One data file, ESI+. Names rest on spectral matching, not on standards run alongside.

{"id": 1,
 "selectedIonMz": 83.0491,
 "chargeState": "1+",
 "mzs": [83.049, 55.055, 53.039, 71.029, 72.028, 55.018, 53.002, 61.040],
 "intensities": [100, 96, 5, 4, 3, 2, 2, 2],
 "assignment": ["C5H7O+ precursor", "C4H7+", "C4H5+", "", "", "", "", ""]}
-> Composition C5H7O+; not identified further. Retention 285 s.

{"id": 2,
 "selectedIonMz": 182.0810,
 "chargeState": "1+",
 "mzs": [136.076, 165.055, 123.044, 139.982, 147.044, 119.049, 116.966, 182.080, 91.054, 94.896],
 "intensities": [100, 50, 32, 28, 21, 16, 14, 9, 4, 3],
 "assignment": ["C8H10NO+", "C9H9O3+", "C7H7O2+", "", "C9H7O2+", "C8H7O+", "", "C9H12NO3+ precursor", "C7H7+", ""]}
-> Level 2: Tyrosine | C9H11NO3 | [M+H]+ | NC(Cc1ccc(O)cc1)C(=O)O. (Carboxylic acids and derivatives). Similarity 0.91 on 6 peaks. Retention 298 s.

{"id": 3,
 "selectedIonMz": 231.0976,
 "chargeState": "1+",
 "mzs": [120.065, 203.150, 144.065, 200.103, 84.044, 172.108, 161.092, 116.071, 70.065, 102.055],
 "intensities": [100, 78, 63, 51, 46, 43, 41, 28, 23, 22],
 "assignment": ["C4H10NO3+", "", "C6H10NO3+", "", "C4H6NO+", "", "C6H13N2O3+", "C5H10NO2+", "C4H8N+", "C4H8NO2+"]}
-> Composition C9H15N2O5+; not identified further. Retention 300 s.
Structure candidates, most likely first: CC(O)C(NC(=O)C1CCC(=O)N1)C(=O)O as [M+H]+ (0.10); Glu-Thr, CC(O)C(NC(=O)C(N)CCC(=O)O)C(=O)O as [M+H-H2O]+ (0.04); other (0.86)

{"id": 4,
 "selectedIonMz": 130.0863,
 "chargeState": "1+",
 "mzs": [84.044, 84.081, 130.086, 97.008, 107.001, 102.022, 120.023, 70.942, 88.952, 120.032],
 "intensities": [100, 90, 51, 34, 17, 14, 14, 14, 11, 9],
 "assignment": ["C4H6NO+", "C5H10N+", "C6H12NO2+ precursor", "", "", "", "", "", "", ""]}
-> Composition C6H12NO2+; not identified further. Class: Carboxylic acids and derivatives. Retention 301 s.

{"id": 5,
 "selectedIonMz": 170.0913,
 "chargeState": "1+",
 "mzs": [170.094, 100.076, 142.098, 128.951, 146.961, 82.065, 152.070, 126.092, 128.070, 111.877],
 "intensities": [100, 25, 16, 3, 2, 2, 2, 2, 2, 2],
 "assignment": ["C7H12N3O2+ precursor", "C5H10NO+", "C6H12N3O+", "", "", "C5H8N+", "", "", "C6H10NO2+", ""]}
-> Likely formula C7H11N3O2 ([M+H]+, ion C7H12N3O2+). Retention 309 s.

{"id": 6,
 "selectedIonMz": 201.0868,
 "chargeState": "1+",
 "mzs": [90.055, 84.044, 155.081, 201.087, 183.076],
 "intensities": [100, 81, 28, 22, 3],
 "assignment": ["C3H8NO2+", "C4H6NO+", "C7H11N2O2+", "C8H13N2O4+ precursor", ""]}
-> Composition C8H13N2O4+; not identified further. Class: Carboxylic acids and derivatives. Retention 363 s.

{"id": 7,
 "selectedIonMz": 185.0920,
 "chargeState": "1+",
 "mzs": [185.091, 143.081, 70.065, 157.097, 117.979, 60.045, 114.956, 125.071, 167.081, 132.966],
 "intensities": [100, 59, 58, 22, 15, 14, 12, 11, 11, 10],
 "assignment": ["C8H13N2O3+ precursor", "C6H11N2O2+", "C4H8N+", "C7H13N2O2+", "", "C2H6NO+", "", "C6H9N2O+", "C8H11N2O2+", ""]}
-> Composition C8H13N2O3+; not identified further. Retention 399 s.

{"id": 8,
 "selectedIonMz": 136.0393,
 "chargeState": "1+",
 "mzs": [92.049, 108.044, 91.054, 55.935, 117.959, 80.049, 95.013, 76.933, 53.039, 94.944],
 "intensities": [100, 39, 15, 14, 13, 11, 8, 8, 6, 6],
 "assignment": ["C6H6N+", "C6H6NO+", "", "", "", "C5H6N+", "C5H3O2+", "", "C4H5+", ""]}
-> Composition C7H6NO2+; not identified further. Retention 401 s.
Structure candidates for C7H5NO2 [M+H]+, most likely first: 1H-pyrano[3,2-b]pyrrol-5-one, O=c1ccc2[nH]ccc2o1 (0.13); 2H-pyrano[3,4-c]pyrrol-4-one, O=c1occc2c[nH]cc12 (0.07); O=c1ccc2c[nH]cc2o1 (in silico) (0.06); 1H-pyrano[4,3-b]pyrrol-4-one, O=c1occc2[nH]ccc12 (0.05); other (0.69)

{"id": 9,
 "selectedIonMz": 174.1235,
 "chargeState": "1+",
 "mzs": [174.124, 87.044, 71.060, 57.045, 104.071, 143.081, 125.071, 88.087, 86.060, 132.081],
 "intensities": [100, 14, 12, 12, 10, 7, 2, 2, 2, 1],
 "assignment": ["C7H16N3O2+ precursor", "C4H7O2+", "C3H7N2+", "C2H5N2+", "C4H10NO2+", "C6H11N2O2+", "C6H9N2O+", "C3H10N3+", "C4H8NO+", ""]}
-> Likely formula C7H15N3O2 ([M+H]+, ion C7H16N3O2+). Class: Carboxylic acids and derivatives. Retention 402 s.
Structure candidates for C7H15N3O2 [M+H]+, most likely first: CN=C(NC)NCCCC(=O)O (in silico) (0.21); other (0.79)

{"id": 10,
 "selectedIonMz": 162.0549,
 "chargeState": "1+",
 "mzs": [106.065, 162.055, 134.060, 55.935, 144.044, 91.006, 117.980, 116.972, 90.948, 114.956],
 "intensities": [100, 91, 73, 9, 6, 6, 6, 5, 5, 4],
 "assignment": ["C7H8N+", "C9H8NO2+ precursor", "C8H8NO+", "", "C9H6NO+", "", "", "", "", ""]}
-> Composition C9H8NO2+; not identified further. Retention 406 s.
Structure candidates for C9H7NO2 [M+H]+, most likely first: 1-Methylisatin, CN1C(=O)C(=O)c2ccccc21 (0.41); Cn1c2occc2c2ccoc21 (0.03); other (0.56)

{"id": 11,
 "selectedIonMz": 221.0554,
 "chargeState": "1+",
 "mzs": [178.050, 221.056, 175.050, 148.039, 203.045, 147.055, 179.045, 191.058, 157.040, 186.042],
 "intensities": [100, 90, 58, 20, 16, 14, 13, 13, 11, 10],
 "assignment": ["C9H8NO3+", "C10H9N2O4+ precursor", "C9H7N2O2+", "C8H6NO2+", "C10H7N2O3+", "C8H7N2O+", "C8H7N2O3+", "", "C9H5N2O+", ""]}
-> Likely formula C10H8N2O4 ([M+H]+, ion C10H9N2O4+). Retention 408 s.
Structure candidates for C10H8N2O4 [M+H]+, most likely first: ON=Cc1ccc(-c2ccc(C=NO)o2)o1 (0.08); N,8-dihydroxy-4-oxo-1H-quinoline-2-carboxamide, O=C(NO)c1cc(=O)c2cccc(O)c2[nH]1 (0.03); other (0.89)

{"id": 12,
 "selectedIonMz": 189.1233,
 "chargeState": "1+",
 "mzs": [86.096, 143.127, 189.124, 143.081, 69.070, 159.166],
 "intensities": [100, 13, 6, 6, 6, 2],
 "assignment": ["C5H12N+", "", "C8H17N2O3+ precursor", "C6H11N2O2+", "C5H9+", ""]}
-> Likely formula C8H16N2O3 ([M+H]+, ion C8H17N2O3+). Class: Carboxylic acids and derivatives. Retention 412 s.
Structure candidates for C8H16N2O3 [M+H]+, most likely first: Gly-Ile, CCC(C)C(NC(=O)CN)C(=O)O (0.14); other (0.86)

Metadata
Organism or sample type: Homo sapiens
Material: serum
Method: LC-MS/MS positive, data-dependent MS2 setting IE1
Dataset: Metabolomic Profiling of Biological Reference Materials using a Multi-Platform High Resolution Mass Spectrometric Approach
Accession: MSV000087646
